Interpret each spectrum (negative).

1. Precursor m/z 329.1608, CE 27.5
59.0138 / 100 = C2H3O2- | 225.1497 / 56 = C13H21O3- (C3H4O4 lost) | 269.1392 / 18 = C14H21O5- (C2H4O2 lost) | 329.1617 / 18 = C16H25O7- (precursor)
-> The ion is C16H25O7-.

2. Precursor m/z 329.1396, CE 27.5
121.0293 / 8 = C7H5O2- | 148.0529 / 24 = C9H8O2-• | 159.0451 / 17 = C10H7O2- (C9H14O3 lost) | 160.0529 / 83 = C10H8O2-• | 161.0612 / 20 = C10H9O2- (C9H12O3 lost) | 162.0324 / 8 | 163.0404 / 6 = C9H7O3- (C10H14O2 lost) | 173.0607 / 6 = C11H9O2- (C8H12O3 lost) | 175.0763 / 44 = C11H11O2- (C8H10O3 lost) | 177.0558 / 7 = C10H9O3- (C9H12O2 lost) | 178.0635 / 26 = C10H10O3-• | 180.0429 / 4 | 192.0794 / 7 | 281.0821 / 7 = C17H13O4- (C2H8O lost) | 296.1057 / 4 | 329.1393 / 100 = C19H21O5- (precursor)
-> Ion C19H21O5-, likely [M-H]- of C19H22O5; structure open.
Chance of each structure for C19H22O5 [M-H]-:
- Imperanene, COc1cc(C=CC(CO)Cc2ccc(O)c(OC)c2)ccc1O (0.35)
- not listed (0.65)

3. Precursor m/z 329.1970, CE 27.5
59.0138 / 41 = C2H3O2- | 73.0294 / 5 = C3H5O2- | 87.0450 / 31 = C4H7O2- | 269.1755 / 8 = C15H25O4- (C2H4O2 lost) | 287.1864 / 100 = C15H27O5- (C2H2O lost) | 329.1979 / 40 = C17H29O6- (precursor)
-> Ion C17H29O6-, likely [M-H]- of C17H30O6; structure open.

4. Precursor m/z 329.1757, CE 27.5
201.1132 / 7 = C10H17O4- (C10H8 lost) | 285.1861 / 100 = C19H25O2- (CO2 lost) | 299.1644 / 8 | 329.1758 / 75 = C20H25O4- (precursor)
-> The ion is C20H25O4-. Class: Prenol lipids.

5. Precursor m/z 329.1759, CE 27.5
215.1080 / 4 = C14H15O2- (C6H10O2 lost) | 271.1346 / 13 = C17H19O3- (C3H6O lost) | 285.1859 / 60 = C19H25O2- (CO2 lost) | 329.1759 / 100 = C20H25O4- (precursor)
-> The ion is C20H25O4-. Class: Prenol lipids.

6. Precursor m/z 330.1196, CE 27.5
71.0138 / 31 = C3H3O2- | 73.0294 / 54 = C3H5O2- | 88.0402 / 37 = C3H6NO2- | 96.0454 / 28 = C5H6NO- | 97.0658 / 10 = C6H9O- | 115.0036 / 33 = C4H3O4- | 128.0350 / 4 = C5H6NO3- | 130.0873 / 17 = C6H12NO2- | 138.0560 / 5 = C7H8NO2- (C7H12O6 lost) | 140.0718 / 31 = C7H10NO2- (C7H10O6 lost) | 141.0557 / 10 = C7H9O3- (C7H11NO5 lost) | 152.1084 / 8 = C9H14NO- (C5H6O7 lost) | 153.0916 / 9 = C9H13O2- (C5H7NO6 lost) | 212.0925 / 18 = C10H14NO4- (C4H6O4 lost) | 214.1081 / 17 = C10H16NO4- (C4H4O4 lost) | 215.0929 / 14 = C10H15O5- (C4H5NO3 lost) | 224.1284 / 4 | 256.0833 / 4 = C11H14NO6- (C3H6O2 lost) | 268.1195 / 18 = C13H18NO5- (CH2O3 lost) | 312.1092 / 8 = C14H18NO7- (H2O lost) | 312.1559 / 4 | 330.1193 / 100 = C14H20NO8- (precursor)
-> The ion is C14H20NO8-. Class: Carboxylic acids and derivatives.

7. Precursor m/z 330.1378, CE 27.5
63.0182 / 3 | 111.9790 / 3 | 120.0124 / 21 = C3H6NO2S- | 128.1369 / 3 | 147.1177 / 9 = C11H15- (C4H9NO5S lost) | 147.1865 / 4 | 148.0526 / 9 = C9H8O2-• | 161.0581 / 4 | 163.0378 / 3 | 209.1181 / 44 = C12H17O3- (C3H7NO2S lost) | 243.1056 / 30 = C12H19O3S- (C3H5NO2 lost) | 330.1391 / 100 = C15H24NO5S- (precursor)
-> The ion is C15H24NO5S-. Class: Carboxylic acids and derivatives.

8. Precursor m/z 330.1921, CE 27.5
58.0297 / 8 = C2H4NO- | 59.0137 / 8 = C2H3O2- | 83.0138 / 10 = C4H3O2- | 100.0403 / 100 = C4H6NO2- | 101.0240 / 8 = C4H5O3- | 112.0406 / 18 = C5H6NO2- | 140.0353 / 10 = C6H6NO3- (C10H22O3 lost) | 142.0509 / 7 = C6H8NO3- (C10H20O3 lost) | 202.0720 / 35 = C8H12NO5- (C8H16O lost) | 330.1926 / 53 = C16H28NO6- (precursor)
-> Ion C16H28NO6-, likely [M-H]- of C16H29NO6; structure open. Class: Organooxygen compounds.
Chance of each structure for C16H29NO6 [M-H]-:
- C=CCCCCCCOC1OC(CO)C(O)C(O)C1NC(C)=O (0.24)
- C=CC(CCCCC)OC1OC(CO)C(O)C(O)C1NC(C)=O (in silico) (0.03)
- not listed (0.73)

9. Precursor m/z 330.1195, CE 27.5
71.0137 / 11 = C3H3O2- | 72.0453 / 4 = C3H6NO- | 73.0293 / 4 = C3H5O2- | 85.0294 / 12 = C4H5O2- | 87.0087 / 27 = C3H3O3- | 88.0403 / 38 = C3H6NO2- | 96.0455 / 8 = C5H6NO- | 115.0035 / 16 = C4H3O4- | 125.0971 / 9 = C8H13O- | 152.1079 / 11 = C9H14NO- (C5H6O7 lost) | 153.0921 / 4 = C9H13O2- (C5H7NO6 lost) | 168.1030 / 4 = C9H14NO2- (C5H6O6 lost) | 171.1024 / 14 = C9H15O3- (C5H5NO5 lost) | 196.0981 / 10 = C10H14NO3- (C4H6O5 lost) | 214.1087 / 82 = C10H16NO4- (C4H4O4 lost) | 215.0932 / 22 = C10H15O5- (C4H5NO3 lost) | 224.1298 / 10 = C12H18NO3- (C2H2O5 lost) | 268.1201 / 4 = C13H18NO5- (CH2O3 lost) | 312.1092 / 27 = C14H18NO7- (H2O lost) | 330.1199 / 100 = C14H20NO8- (precursor)
-> The ion is C14H20NO8-. Class: Carboxylic acids and derivatives.

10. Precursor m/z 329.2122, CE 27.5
297.1856 / 100 = C20H25O2- (CH4O lost)
-> Ion C21H29O3-, likely [M-H]- of C21H30O3; structure open.

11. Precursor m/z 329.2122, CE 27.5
199.1128 / 12 = C14H15O- (C7H14O2 lost) | 297.1859 / 100 = C20H25O2- (CH4O lost) | 329.2088 / 8
-> Ion C21H29O3-, likely [M-H]- of C21H30O3; structure open.

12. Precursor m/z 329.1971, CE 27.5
59.0138 / 28 = C2H3O2- | 87.0450 / 28 = C4H7O2- | 269.1758 / 8 = C15H25O4- (C2H4O2 lost) | 287.1864 / 100 = C15H27O5- (C2H2O lost) | 329.1974 / 36 = C17H29O6- (precursor)
-> Ion C17H29O6-, likely [M-H]- of C17H30O6; structure open.

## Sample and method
Source given for the study: Selaginella moellendorffii
Mass spectrometer: Q Exactive
Study: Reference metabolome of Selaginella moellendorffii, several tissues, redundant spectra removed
